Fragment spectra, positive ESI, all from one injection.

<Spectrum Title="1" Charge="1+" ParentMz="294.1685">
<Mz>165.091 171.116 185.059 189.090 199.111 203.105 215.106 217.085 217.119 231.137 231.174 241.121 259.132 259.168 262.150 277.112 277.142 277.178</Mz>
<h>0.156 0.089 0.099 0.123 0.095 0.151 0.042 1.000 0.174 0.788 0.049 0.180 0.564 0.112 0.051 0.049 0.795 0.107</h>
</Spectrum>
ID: C16H24NO4+; most likely C16H20O4 as [M+NH4]+. No structure assigned. Estimated probability 0.94. It comes off at 9.1 min.
Ranked candidates for C16H20O4 [M+NH4]+: CC1=C(C)C(=O)C(CCC2(C)CCC(=O)O2)=C(C)C1=O (0.24) | CC(=CCC1=C(C)C(=O)C(C)=C(C)C1=O)CCC(=O)O (0.16) | not listed (0.60)
Fragment ions: 165.091: C10H13O2+ (loss of C6H11NO2) | 171.116: C13H15+ (loss of C3H9NO4) | 189.090: C12H13O2+ (loss of C4H11NO2) | 199.111: C14H15O+ (loss of C2H9NO3) | 203.105: C13H15O2+ (loss of C3H9NO2) | 215.106: C14H15O2+ (loss of C2H9NO2) | 217.085: C13H13O3+ (loss of C3H11NO) | 231.137: C15H19O2+ (loss of CH5NO2) | 241.121: C16H17O2+ (loss of 2 H2O + NH3) | 259.132: C16H19O3+ (loss of H2O + NH3) | 277.142: C16H21O4+ (loss of NH3)

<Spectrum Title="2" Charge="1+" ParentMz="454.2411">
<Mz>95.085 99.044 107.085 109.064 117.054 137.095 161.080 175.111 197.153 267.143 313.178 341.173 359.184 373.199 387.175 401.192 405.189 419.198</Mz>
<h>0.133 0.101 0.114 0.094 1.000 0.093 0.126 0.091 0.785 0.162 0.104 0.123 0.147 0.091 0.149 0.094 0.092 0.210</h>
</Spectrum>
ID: C23H36NO8+; most likely C23H32O8 as [M+NH4]+. No structure assigned. Estimated probability 0.91. It comes off at 8.2 min.
Fragment ions: 95.085: C7H11+ | 99.044: C5H7O2+ | 107.085: C8H11+ | 109.064: C7H9O+ | 117.054: C5H9O3+ | 137.095: C9H13O+ | 161.080: C7H13O4+ | 175.111: C12H15O+ | 197.153: C12H21O2+ | 267.143: C11H23O7+ (loss of C12H13NO) | 313.178: C20H25O3+ (loss of C3H11NO5) | 341.173: C21H25O4+ (loss of C2H11NO4) | 359.184: C21H27O5+ (loss of C2H9NO3) | 373.199: C22H29O5+ (loss of CH7NO3) | 405.189: C22H29O7+ (loss of CH7NO)

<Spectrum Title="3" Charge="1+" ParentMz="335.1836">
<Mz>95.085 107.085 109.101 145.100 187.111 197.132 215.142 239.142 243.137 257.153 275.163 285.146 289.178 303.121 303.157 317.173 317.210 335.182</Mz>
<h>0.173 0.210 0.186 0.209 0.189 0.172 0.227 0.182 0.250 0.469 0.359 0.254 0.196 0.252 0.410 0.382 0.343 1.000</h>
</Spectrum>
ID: Not annotated. It comes off at 8.9 min.

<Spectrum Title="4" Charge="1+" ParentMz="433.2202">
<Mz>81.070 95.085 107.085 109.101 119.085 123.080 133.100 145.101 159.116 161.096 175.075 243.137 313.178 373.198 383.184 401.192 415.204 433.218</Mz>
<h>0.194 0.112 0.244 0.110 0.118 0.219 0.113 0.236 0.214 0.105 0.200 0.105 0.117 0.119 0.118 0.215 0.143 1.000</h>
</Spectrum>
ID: The ion is C24H33O7+. Estimated probability 1.00. It comes off at 8.9 min.
Ranked candidates for C24H32O7 [M+H]+: Chrolactomycin, C=C1C(=O)C2(OC)C(=O)OC34CC(C)C(C(=O)O)=CC3CCCC(C)CC(C)C1OC24 (0.08) | Atranone T, CC1=CCC2=C(C(C)C)C(O)C(=O)OC2(C)CCC(C)=C2OC(=O)C3C2C1OC3(C)O (0.05) | not listed (0.87)
Fragment ions: 81.070: C6H9+ | 95.085: C7H11+ | 107.085: C8H11+ | 109.101: C8H13+ | 119.085: C9H11+ | 123.080: C8H11O+ | 133.100: C10H13+ | 145.101: C11H13+ | 159.116: C12H15+ | 161.096: C11H13O+ | 175.075: C11H11O2+ | 243.137: C16H19O2+ (loss of C8H14O5) | 313.178: C20H25O3+ (loss of C4H8O4) | 373.198: C22H29O5+ (loss of C2H4O2) | 383.184: C23H27O5+ (loss of CH6O2) | 433.218: C24H33O7+ (precursor)

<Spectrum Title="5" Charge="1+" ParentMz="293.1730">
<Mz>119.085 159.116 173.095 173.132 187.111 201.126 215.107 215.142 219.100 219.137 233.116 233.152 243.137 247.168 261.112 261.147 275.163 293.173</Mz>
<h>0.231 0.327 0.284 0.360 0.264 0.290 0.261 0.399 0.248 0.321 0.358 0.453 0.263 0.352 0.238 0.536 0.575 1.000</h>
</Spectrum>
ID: The ion is C17H25O4+. Estimated probability 1.00. It comes off at 8.5 min.
Fragment ions: 119.085: C9H11+ (loss of C8H14O4) | 159.116: C12H15+ (loss of C5H10O4) | 173.095: C12H13O+ (loss of C5H12O3) | 173.132: C13H17+ (loss of C4H8O4) | 187.111: C13H15O+ (loss of C4H10O3) | 201.126: C14H17O+ (loss of C3H8O3) | 215.142: C15H19O+ (loss of C2H6O3) | 219.100: C13H15O3+ (loss of C4H10O) | 219.137: C14H19O2+ (loss of C3H6O2) | 233.116: C14H17O3+ (loss of C3H8O) | 233.152: C15H21O2+ (loss of C2H4O2) | 243.137: C16H19O2+ (loss of CH6O2) | 247.168: C16H23O2+ (loss of CH2O2) | 261.147: C16H21O3+ (loss of CH4O) | 275.163: C17H23O3+ (loss of H2O) | 293.173: C17H25O4+ (precursor)

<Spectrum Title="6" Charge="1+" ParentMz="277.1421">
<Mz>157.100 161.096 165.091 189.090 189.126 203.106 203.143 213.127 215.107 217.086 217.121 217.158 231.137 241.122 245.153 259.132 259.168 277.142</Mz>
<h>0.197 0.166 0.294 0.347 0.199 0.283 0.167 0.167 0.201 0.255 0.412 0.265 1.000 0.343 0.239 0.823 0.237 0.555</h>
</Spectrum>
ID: The ion is C16H21O4+. Estimated probability 1.00. May be an in-source fragment of scan 1. It comes off at 9.0 min.
Fragment ions: 157.100: C12H13+ (loss of C4H8O4) | 161.096: C11H13O+ (loss of C5H8O3) | 165.091: C10H13O2+ (loss of C6H8O2) | 189.090: C12H13O2+ (loss of C4H8O2) | 189.126: C13H17O+ (loss of C3H4O3) | 203.106: C13H15O2+ (loss of C3H6O2) | 203.143: C14H19O+ (loss of C2H2O3) | 213.127: C15H17O+ (loss of CH2O2 + H2O) | 215.107: C14H15O2+ (loss of C2H6O2) | 217.086: C13H13O3+ (loss of C3H8O) | 217.121: C14H17O2+ (loss of C2H4O2) | 231.137: C15H19O2+ (loss of CH2O2) | 241.122: C16H17O2+ (loss of 2 H2O) | 259.132: C16H19O3+ (loss of H2O) | 277.142: C16H21O4+ (precursor)

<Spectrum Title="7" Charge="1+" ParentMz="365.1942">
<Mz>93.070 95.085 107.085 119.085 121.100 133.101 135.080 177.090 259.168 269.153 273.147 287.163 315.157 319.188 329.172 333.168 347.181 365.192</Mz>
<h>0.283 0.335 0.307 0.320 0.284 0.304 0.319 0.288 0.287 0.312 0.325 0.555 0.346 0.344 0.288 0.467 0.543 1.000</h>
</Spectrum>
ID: The ion is C20H29O6+. Estimated probability 1.00. It comes off at 8.4 min.
Fragment ions: 93.070: C7H9+ | 95.085: C7H11+ | 107.085: C8H11+ | 119.085: C9H11+ | 121.100: C9H13+ | 133.101: C10H13+ | 135.080: C9H11O+ | 177.090: C11H13O2+ (loss of C9H16O4) | 259.168: C17H23O2+ (loss of C3H6O4) | 269.153: C18H21O2+ (loss of C2H8O4) | 273.147: C17H21O3+ (loss of C3H8O3) | 287.163: C18H23O3+ (loss of C2H6O3) | 315.157: C19H23O4+ (loss of CH6O2) | 319.188: C19H27O4+ (loss of CH2O2) | 329.172: C20H25O4+ (loss of 2 H2O) | 333.168: C19H25O5+ (loss of CH4O) | 365.192: C20H29O6+ (precursor)

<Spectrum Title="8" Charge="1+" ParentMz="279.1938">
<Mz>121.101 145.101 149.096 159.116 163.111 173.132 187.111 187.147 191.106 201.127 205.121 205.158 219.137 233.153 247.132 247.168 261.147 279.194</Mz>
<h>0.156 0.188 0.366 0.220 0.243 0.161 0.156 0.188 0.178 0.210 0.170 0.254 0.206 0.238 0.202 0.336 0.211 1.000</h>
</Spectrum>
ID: The ion is C17H27O3+. Estimated probability 1.00. It comes off at 8.5 min.
Fragment ions: 121.101: C9H13+ (loss of C8H14O3) | 145.101: C11H13+ (loss of C6H14O3) | 149.096: C10H13O+ (loss of C7H14O2) | 159.116: C12H15+ (loss of C5H12O3) | 163.111: C11H15O+ (loss of C6H12O2) | 173.132: C13H17+ (loss of C4H10O3) | 187.147: C14H19+ (loss of C3H8O3) | 191.106: C12H15O2+ (loss of C5H12O) | 201.127: C14H17O+ (loss of C3H10O2) | 205.121: C13H17O2+ (loss of C4H10O) | 205.158: C14H21O+ (loss of C3H6O2) | 219.137: C14H19O2+ (loss of C3H8O) | 233.153: C15H21O2+ (loss of C2H6O) | 247.168: C16H23O2+ (loss of CH4O) | 279.194: C17H27O3+ (precursor)

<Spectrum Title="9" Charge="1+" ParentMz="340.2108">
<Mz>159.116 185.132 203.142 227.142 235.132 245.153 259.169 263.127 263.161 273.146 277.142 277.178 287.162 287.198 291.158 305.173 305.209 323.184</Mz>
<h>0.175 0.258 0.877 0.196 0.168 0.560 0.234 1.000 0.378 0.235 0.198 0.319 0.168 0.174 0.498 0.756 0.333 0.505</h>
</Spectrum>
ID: Tentative composition C18H30NO5+. Estimated probability 0.81. It comes off at 8.9 min.
Fragment ions: 159.116: C12H15+ (loss of C6H15NO5) | 185.132: C14H17+ (loss of C4H13NO5) | 203.142: C14H19O+ (loss of C4H11NO4) | 227.142: C16H19O+ (loss of C2H11NO4) | 235.132: C14H19O3+ (loss of C4H11NO2) | 245.153: C16H21O2+ (loss of C2H9NO3) | 259.169: C17H23O2+ (loss of CH7NO3) | 263.127: C15H19O4+ (loss of C3H11NO) | 277.142: C16H21O4+ (loss of C2H9NO) | 277.178: C17H25O3+ (loss of CH5NO2) | 287.162: C18H23O3+ (loss of 2 H2O + NH3) | 291.158: C17H23O4+ (loss of CH7NO) | 305.173: C18H25O4+ (loss of H2O + NH3) | 323.184: C18H27O5+ (loss of NH3)

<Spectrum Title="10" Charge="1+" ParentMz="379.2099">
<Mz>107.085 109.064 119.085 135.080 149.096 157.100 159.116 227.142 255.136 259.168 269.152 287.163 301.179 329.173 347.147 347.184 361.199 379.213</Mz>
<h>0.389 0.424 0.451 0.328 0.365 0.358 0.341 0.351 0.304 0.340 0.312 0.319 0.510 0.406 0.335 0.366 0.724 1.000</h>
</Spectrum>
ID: Unknown. It comes off at 8.4 min.

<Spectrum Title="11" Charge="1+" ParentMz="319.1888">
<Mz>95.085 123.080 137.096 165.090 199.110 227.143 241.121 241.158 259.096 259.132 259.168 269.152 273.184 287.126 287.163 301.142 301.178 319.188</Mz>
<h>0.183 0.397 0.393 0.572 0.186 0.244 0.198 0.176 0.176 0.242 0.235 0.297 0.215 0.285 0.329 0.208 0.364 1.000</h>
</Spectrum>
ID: The ion is C19H27O4+. Estimated probability 0.99. It comes off at 8.7 min.
Fragment ions: 95.085: C7H11+ | 123.080: C8H11O+ (loss of C11H16O3) | 137.096: C9H13O+ (loss of C10H14O3) | 165.090: C10H13O2+ (loss of C9H14O2) | 199.110: C14H15O+ (loss of C5H12O3) | 227.143: C16H19O+ (loss of C3H8O3) | 241.121: C16H17O2+ (loss of C3H10O2) | 241.158: C17H21O+ (loss of C2H6O3) | 259.132: C16H19O3+ (loss of C3H8O) | 259.168: C17H23O2+ (loss of C2H4O2) | 269.152: C18H21O2+ (loss of CH6O2) | 273.184: C18H25O2+ (loss of CH2O2) | 287.163: C18H23O3+ (loss of CH4O) | 301.178: C19H25O3+ (loss of H2O) | 319.188: C19H27O4+ (precursor)

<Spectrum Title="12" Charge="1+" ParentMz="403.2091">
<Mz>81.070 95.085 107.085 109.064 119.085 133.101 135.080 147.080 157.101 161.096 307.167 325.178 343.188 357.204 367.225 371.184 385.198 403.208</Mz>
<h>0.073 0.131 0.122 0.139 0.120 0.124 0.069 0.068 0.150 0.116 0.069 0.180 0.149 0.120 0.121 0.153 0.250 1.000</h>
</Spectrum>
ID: Tentative composition C23H31O6+. Estimated probability 0.86. It comes off at 8.5 min.
Fragment ions: 81.070: C6H9+ | 95.085: C7H11+ | 107.085: C8H11+ | 109.064: C7H9O+ | 119.085: C9H11+ | 133.101: C10H13+ | 135.080: C9H11O+ | 147.080: C10H11O+ | 157.101: C12H13+ | 161.096: C11H13O+ | 325.178: C21H25O3+ (loss of C2H6O3) | 343.188: C21H27O4+ (loss of C2H4O2) | 357.204: C22H29O4+ (loss of CH2O2) | 371.184: C22H27O5+ (loss of CH4O) | 385.198: C23H29O5+ (loss of H2O) | 403.208: C23H31O6+ (precursor)

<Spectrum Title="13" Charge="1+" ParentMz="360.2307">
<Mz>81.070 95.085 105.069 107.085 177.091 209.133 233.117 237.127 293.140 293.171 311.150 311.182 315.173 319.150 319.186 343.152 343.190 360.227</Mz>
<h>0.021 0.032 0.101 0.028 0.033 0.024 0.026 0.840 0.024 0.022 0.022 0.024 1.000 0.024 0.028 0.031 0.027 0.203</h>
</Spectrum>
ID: The ion is C25H30NO+. Class: Benzene and substituted derivatives. Estimated probability 1.00. It comes off at 9.0 min.
Fragment ions: 105.069: C8H9+ | 237.127: C17H17O+ (loss of C8H13N) | 315.173: C23H23O+ (loss of C2H7N) | 360.227: C25H30NO+ (precursor)

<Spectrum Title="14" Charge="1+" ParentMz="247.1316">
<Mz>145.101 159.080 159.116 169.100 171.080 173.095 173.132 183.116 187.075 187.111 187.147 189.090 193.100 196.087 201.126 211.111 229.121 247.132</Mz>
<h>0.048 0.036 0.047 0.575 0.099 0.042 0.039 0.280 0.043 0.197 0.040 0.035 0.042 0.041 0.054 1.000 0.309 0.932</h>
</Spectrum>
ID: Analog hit: 10,12-dihydroxy-9-methyl-4,13-dimethylene-6-oxatricyclo[7.4.0.0<3,7>]tridecan- 5-one | C=C1C(=O)OC2CC3(C)C(O)CC(O)C(=C)C3CC12 | [M+H]+ | delta -18.0106 | -H2O. Ion formula C15H19O3+. Treat the relationship as a lead only. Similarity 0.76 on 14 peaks. It comes off at 8.5 min.
Fragment ions: 159.116: C12H15+ (loss of C3H4O3) | 169.100: C13H13+ (loss of C2H6O3) | 183.116: C14H15+ (loss of CH2O2 + H2O) | 187.111: C13H15O+ (loss of C2H4O2) | 193.100: C15H13+ (loss of 3 H2O) | 201.126: C14H17O+ (loss of CH2O2) | 211.111: C15H15O+ (loss of 2 H2O) | 229.121: C15H17O2+ (loss of H2O) | 247.132: C15H19O3+ (precursor)

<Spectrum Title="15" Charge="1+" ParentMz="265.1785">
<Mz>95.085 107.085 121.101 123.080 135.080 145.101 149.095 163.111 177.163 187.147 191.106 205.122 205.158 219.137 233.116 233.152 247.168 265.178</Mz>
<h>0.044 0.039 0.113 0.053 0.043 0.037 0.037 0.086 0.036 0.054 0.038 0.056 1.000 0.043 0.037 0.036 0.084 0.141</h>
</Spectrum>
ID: The ion is C16H25O3+. Estimated probability 1.00. It comes off at 8.3 min.
Fragment ions: 95.085: C7H11+ (loss of C9H14O3) | 121.101: C9H13+ (loss of C7H12O3) | 123.080: C8H11O+ (loss of C8H14O2) | 135.080: C9H11O+ (loss of C7H14O2) | 163.111: C11H15O+ (loss of C5H10O2) | 187.147: C14H19+ (loss of C2H6O3) | 205.122: C13H17O2+ (loss of C3H8O) | 205.158: C14H21O+ (loss of C2H4O2) | 219.137: C14H19O2+ (loss of C2H6O) | 247.168: C16H23O2+ (loss of H2O) | 265.178: C16H25O3+ (precursor)

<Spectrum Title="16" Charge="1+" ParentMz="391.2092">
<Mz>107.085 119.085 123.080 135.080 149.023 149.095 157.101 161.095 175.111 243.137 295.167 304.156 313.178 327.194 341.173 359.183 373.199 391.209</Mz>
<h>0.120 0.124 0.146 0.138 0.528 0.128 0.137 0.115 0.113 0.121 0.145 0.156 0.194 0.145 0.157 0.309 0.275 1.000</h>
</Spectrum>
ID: The ion is C22H31O6+. Estimated probability 1.00. It comes off at 8.5 min.
Fragment ions: 107.085: C8H11+ | 119.085: C9H11+ | 123.080: C8H11O+ | 135.080: C9H11O+ | 149.023: C8H5O3+ | 149.095: C10H13O+ | 157.101: C12H13+ | 161.095: C11H13O+ | 175.111: C12H15O+ | 243.137: C16H19O2+ (loss of C6H12O4) | 295.167: C20H23O2+ (loss of C2H8O4) | 313.178: C20H25O3+ (loss of C2H6O3) | 327.194: C21H27O3+ (loss of CH2O2 + H2O) | 341.173: C21H25O4+ (loss of CH6O2) | 359.183: C21H27O5+ (loss of CH4O) | 373.199: C22H29O5+ (loss of H2O) | 391.209: C22H31O6+ (precursor)

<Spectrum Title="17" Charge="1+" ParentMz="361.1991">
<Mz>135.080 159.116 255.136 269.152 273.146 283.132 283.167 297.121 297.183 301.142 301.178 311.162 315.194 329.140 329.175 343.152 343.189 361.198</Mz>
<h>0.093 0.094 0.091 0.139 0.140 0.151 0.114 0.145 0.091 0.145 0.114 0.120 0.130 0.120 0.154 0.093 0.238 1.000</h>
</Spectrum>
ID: The ion is C21H29O5+. Estimated probability 1.00. It comes off at 8.3 min.
Fragment ions: 135.080: C9H11O+ | 159.116: C12H15+ | 255.136: C17H19O2+ (loss of C4H10O3) | 269.152: C18H21O2+ (loss of C3H8O3) | 283.132: C18H19O3+ (loss of C3H10O2) | 283.167: C19H23O2+ (loss of C2H6O3) | 297.183: C20H25O2+ (loss of CH2O2 + H2O) | 301.142: C18H21O4+ (loss of C3H8O) | 301.178: C19H25O3+ (loss of C2H4O2) | 315.194: C20H27O3+ (loss of CH2O2) | 343.189: C21H27O4+ (loss of H2O) | 361.198: C21H29O5+ (precursor)

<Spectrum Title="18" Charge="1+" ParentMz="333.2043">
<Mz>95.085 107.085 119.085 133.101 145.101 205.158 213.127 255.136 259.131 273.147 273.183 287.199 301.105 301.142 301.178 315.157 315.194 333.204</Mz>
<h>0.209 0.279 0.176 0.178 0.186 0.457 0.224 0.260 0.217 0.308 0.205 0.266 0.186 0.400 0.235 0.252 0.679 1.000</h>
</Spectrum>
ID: The ion is C20H29O4+. Estimated probability 0.99. It comes off at 8.7 min.
Fragment ions: 95.085: C7H11+ | 107.085: C8H11+ | 119.085: C9H11+ | 133.101: C10H13+ | 145.101: C11H13+ (loss of C9H16O4) | 205.158: C14H21O+ (loss of C6H8O3) | 213.127: C15H17O+ (loss of C5H12O3) | 255.136: C17H19O2+ (loss of C3H10O2) | 259.131: C16H19O3+ (loss of C4H10O) | 273.147: C17H21O3+ (loss of C3H8O) | 273.183: C18H25O2+ (loss of C2H4O2) | 287.199: C19H27O2+ (loss of CH2O2) | 301.178: C19H25O3+ (loss of CH4O) | 315.194: C20H27O3+ (loss of H2O) | 333.204: C20H29O4+ (precursor)

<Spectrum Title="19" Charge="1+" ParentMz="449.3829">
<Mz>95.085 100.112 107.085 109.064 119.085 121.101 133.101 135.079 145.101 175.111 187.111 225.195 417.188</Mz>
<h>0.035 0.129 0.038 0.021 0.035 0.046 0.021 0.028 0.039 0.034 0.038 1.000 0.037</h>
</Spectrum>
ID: The ion is C26H49N4O2+. Estimated probability 0.97. It comes off at 8.5 min.
Fragment ions: 100.112: C6H14N+ | 121.101: C9H13+ | 225.195: C13H25N2O+

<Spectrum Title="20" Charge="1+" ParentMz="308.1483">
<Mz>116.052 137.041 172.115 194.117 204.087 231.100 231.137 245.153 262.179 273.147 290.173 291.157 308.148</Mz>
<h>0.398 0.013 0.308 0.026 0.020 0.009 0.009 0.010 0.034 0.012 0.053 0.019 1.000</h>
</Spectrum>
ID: Unassigned. It comes off at 8.3 min.

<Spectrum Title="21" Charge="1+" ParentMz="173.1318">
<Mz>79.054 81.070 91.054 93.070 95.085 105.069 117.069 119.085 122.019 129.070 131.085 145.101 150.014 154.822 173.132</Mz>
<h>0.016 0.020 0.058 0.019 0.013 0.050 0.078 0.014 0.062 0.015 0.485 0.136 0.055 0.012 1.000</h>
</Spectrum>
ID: The ion is C13H17+. Estimated probability 0.99. It comes off at 9.1 min.
Fragment ions: 81.070: C6H9+ (loss of C7H8) | 91.054: C7H7+ (loss of C6H10) | 105.069: C8H9+ (loss of C5H8) | 117.069: C9H9+ (loss of C4H8) | 131.085: C10H11+ (loss of C3H6) | 145.101: C11H13+ (loss of C2H4) | 173.132: C13H17+ (precursor)

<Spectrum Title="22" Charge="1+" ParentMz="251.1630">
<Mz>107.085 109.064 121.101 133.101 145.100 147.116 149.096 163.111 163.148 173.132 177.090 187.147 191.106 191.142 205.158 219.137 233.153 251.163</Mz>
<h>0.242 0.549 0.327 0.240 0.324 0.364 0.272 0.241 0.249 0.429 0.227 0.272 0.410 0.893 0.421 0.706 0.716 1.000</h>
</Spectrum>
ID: The ion is C15H23O3+. Estimated probability 1.00. It comes off at 8.6 min.
Fragment ions: 107.085: C8H11+ (loss of C7H12O3) | 109.064: C7H9O+ (loss of C8H14O2) | 121.101: C9H13+ (loss of C6H10O3) | 133.101: C10H13+ (loss of C5H10O3) | 145.100: C11H13+ (loss of C4H10O3) | 147.116: C11H15+ (loss of C4H8O3) | 149.096: C10H13O+ (loss of C5H10O2) | 163.111: C11H15O+ (loss of C4H8O2) | 163.148: C12H19+ (loss of C3H4O3) | 173.132: C13H17+ (loss of C2H6O3) | 177.090: C11H13O2+ (loss of C4H10O) | 187.147: C14H19+ (loss of CH2O2 + H2O) | 191.106: C12H15O2+ (loss of C3H8O) | 191.142: C13H19O+ (loss of C2H4O2) | 205.158: C14H21O+ (loss of CH2O2) | 219.137: C14H19O2+ (loss of CH4O) | 233.153: C15H21O2+ (loss of H2O) | 251.163: C15H23O3+ (precursor)

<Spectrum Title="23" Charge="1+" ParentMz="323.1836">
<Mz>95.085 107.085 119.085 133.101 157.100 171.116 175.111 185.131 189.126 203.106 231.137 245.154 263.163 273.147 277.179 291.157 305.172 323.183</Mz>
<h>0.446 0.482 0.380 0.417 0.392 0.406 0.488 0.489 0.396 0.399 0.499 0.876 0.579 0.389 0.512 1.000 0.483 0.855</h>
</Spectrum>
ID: The ion is C18H27O5+. Estimated probability 1.00. It comes off at 8.7 min.
Fragment ions: 95.085: C7H11+ | 107.085: C8H11+ | 119.085: C9H11+ | 133.101: C10H13+ (loss of C8H14O5) | 157.100: C12H13+ (loss of C6H14O5) | 171.116: C13H15+ (loss of C5H12O5) | 175.111: C12H15O+ (loss of C6H12O4) | 185.131: C14H17+ (loss of C4H10O5) | 189.126: C13H17O+ (loss of C5H10O4) | 203.106: C13H15O2+ (loss of C5H12O3) | 231.137: C15H19O2+ (loss of C3H8O3) | 263.163: C16H23O3+ (loss of C2H4O2) | 273.147: C17H21O3+ (loss of CH6O2) | 277.179: C17H25O3+ (loss of CH2O2) | 291.157: C17H23O4+ (loss of CH4O) | 323.183: C18H27O5+ (precursor)

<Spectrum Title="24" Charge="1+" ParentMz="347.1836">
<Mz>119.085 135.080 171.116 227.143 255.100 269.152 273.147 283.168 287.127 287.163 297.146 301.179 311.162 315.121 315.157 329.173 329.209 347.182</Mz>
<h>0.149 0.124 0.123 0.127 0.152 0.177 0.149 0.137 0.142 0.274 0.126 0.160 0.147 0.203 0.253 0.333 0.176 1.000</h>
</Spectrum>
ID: The ion is C20H27O5+. Estimated probability 1.00. It comes off at 8.7 min.
Fragment ions: 119.085: C9H11+ | 135.080: C9H11O+ | 171.116: C13H15+ (loss of C7H12O5) | 227.143: C16H19O+ (loss of C4H8O4) | 269.152: C18H21O2+ (loss of C2H6O3) | 273.147: C17H21O3+ (loss of C3H6O2) | 283.168: C19H23O2+ (loss of CH2O2 + H2O) | 287.127: C17H19O4+ (loss of C3H8O) | 287.163: C18H23O3+ (loss of C2H4O2) | 301.179: C19H25O3+ (loss of CH2O2) | 311.162: C20H23O3+ (loss of 2 H2O) | 315.157: C19H23O4+ (loss of CH4O) | 329.173: C20H25O4+ (loss of H2O) | 347.182: C20H27O5+ (precursor)

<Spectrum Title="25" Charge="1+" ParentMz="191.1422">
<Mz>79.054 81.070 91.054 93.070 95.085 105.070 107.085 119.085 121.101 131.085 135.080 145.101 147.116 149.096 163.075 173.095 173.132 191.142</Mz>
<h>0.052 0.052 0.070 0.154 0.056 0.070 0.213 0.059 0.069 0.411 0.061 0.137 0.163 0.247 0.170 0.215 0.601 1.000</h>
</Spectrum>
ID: The ion is C13H19O+. Estimated probability 1.00. It comes off at 9.1 min.
Fragment ions: 79.054: C6H7+ (loss of C7H12O) | 81.070: C6H9+ (loss of C7H10O) | 91.054: C7H7+ (loss of C6H12O) | 93.070: C7H9+ (loss of C6H10O) | 95.085: C7H11+ (loss of C6H8O) | 105.070: C8H9+ (loss of C5H10O) | 107.085: C8H11+ (loss of C5H8O) | 119.085: C9H11+ (loss of C4H8O) | 121.101: C9H13+ (loss of C4H6O) | 131.085: C10H11+ (loss of C3H8O) | 135.080: C9H11O+ (loss of C4H8) | 145.101: C11H13+ (loss of C2H6O) | 147.116: C11H15+ (loss of C2H4O) | 149.096: C10H13O+ (loss of C3H6) | 173.132: C13H17+ (loss of H2O) | 191.142: C13H19O+ (precursor)

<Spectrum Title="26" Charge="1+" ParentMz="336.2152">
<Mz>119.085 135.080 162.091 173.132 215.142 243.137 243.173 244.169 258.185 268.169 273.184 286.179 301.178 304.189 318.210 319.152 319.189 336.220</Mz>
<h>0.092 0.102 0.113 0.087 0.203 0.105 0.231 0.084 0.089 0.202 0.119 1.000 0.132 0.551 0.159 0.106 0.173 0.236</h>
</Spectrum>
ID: The ion is C19H30NO4+. Estimated probability 0.99. It comes off at 8.6 min.
Fragment ions: 119.085: C9H11+ | 135.080: C9H11O+ | 162.091: C10H12NO+ (loss of C9H18O3) | 173.132: C13H17+ (loss of C6H13NO4) | 215.142: C15H19O+ (loss of C4H11NO3) | 243.137: C16H19O2+ (loss of C3H11NO2) | 243.173: C17H23O+ (loss of C2H7NO3) | 244.169: C16H22NO+ (loss of C3H8O3) | 258.185: C17H24NO+ (loss of C2H6O3) | 268.169: C18H22NO+ (loss of CH8O3) | 273.184: C18H25O2+ (loss of CH5NO2) | 286.179: C18H24NO2+ (loss of CH6O2) | 301.178: C19H25O3+ (loss of H2O + NH3) | 304.189: C18H26NO3+ (loss of CH4O) | 319.189: C19H27O4+ (loss of NH3)

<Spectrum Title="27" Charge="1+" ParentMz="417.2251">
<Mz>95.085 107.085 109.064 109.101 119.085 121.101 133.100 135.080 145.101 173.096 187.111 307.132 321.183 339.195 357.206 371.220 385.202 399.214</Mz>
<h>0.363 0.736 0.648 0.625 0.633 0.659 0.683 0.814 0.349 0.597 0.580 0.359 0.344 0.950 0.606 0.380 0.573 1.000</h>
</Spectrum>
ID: Unassigned. It comes off at 8.6 min.

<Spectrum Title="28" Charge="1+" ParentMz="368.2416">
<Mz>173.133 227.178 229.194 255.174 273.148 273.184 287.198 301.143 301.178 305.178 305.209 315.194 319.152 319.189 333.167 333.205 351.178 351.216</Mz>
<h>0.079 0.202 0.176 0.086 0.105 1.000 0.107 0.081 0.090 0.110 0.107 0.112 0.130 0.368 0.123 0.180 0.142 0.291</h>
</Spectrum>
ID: C20H34NO5+; most likely C20H30O5 as [M+NH4]+. No structure assigned. Estimated probability 0.98. It comes off at 8.7 min.
Fragment ions: 173.133: C13H17+ (loss of C7H17NO5) | 227.178: C17H23+ (loss of C3H11NO5) | 229.194: C17H25+ (loss of C3H9NO5) | 255.174: C18H23O+ (loss of C2H11NO4) | 273.184: C18H25O2+ (loss of C2H9NO3) | 301.178: C19H25O3+ (loss of CH9NO2) | 315.194: C20H27O3+ (loss of 2 H2O + NH3) | 319.189: C19H27O4+ (loss of CH7NO) | 333.205: C20H29O4+ (loss of H2O + NH3) | 351.216: C20H31O5+ (loss of NH3)

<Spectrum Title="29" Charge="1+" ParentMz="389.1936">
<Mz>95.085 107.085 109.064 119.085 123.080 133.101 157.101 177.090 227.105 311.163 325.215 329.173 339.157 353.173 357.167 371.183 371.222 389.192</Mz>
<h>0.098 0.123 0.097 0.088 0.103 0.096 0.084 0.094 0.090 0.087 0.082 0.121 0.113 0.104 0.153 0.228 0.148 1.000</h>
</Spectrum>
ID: The ion is C22H29O6+. Estimated probability 1.00. It comes off at 8.3 min.
Fragment ions: 95.085: C7H11+ | 107.085: C8H11+ | 109.064: C7H9O+ | 119.085: C9H11+ | 123.080: C8H11O+ | 133.101: C10H13+ | 157.101: C12H13+ | 177.090: C11H13O2+ | 227.105: C15H15O2+ (loss of C7H14O4) | 311.163: C20H23O3+ (loss of C2H6O3) | 329.173: C20H25O4+ (loss of C2H4O2) | 339.157: C21H23O4+ (loss of CH6O2) | 353.173: C22H25O4+ (loss of 2 H2O) | 371.183: C22H27O5+ (loss of H2O) | 389.192: C22H29O6+ (precursor)

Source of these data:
Source given for the study: environmental samples
MS platform: Q Exactive
Material: soil dissolved organic matter
Extract: solid phase extraction (PPL), methanol
Method: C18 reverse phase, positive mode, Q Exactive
Dataset: Soil DOM
MassIVE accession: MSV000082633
